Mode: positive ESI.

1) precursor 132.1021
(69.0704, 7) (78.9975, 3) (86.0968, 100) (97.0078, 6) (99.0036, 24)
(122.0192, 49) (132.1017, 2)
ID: C6H14NO2+; most likely C6H13NO2 as [M+H]+. No structure assigned. Confidence 0.99. Retention 6.9 min.
Structure candidates for C6H13NO2 [M+H]+, most likely first: Leucine, CC(C)CC(N)C(=O)O, p=0.30; Isoleucine, CCC(C)C(N)C(=O)O, p=0.13; Norleucine, CCCCC(N)C(=O)O, p=0.03; not listed, p=0.54
Fragment ions: 132.1017 = C6H14NO2+ (precursor); 86.0968 = C5H12N+; 69.0704 = C5H9+

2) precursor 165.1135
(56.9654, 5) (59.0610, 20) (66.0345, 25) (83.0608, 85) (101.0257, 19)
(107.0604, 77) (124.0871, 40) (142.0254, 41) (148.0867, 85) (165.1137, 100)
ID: Composition C8H13N4+; not identified further. Confidence 1.00. Retention 6.9 min.
Fragment ions: 165.1137 = C8H13N4+ (precursor); 148.0867 = C8H10N3+; 124.0871 = C6H10N3+; 107.0604 = C6H7N2+; 83.0608 = C4H7N2+; 66.0345 = C4H4N+; 59.0610 = C2H7N2+

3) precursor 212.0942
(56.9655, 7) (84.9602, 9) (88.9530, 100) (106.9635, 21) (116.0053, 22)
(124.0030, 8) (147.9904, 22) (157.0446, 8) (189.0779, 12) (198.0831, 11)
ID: No confident match or formula. Retention 6.8 min.

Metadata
Instrument: Q Exactive Plus
Material: backyard soil
Method: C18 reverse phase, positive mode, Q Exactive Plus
State: MO
Extract: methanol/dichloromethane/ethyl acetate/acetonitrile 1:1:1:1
Setting: city: Blue Springs
Project: Universtiy of Oklahoma USA soils 2019
Accession: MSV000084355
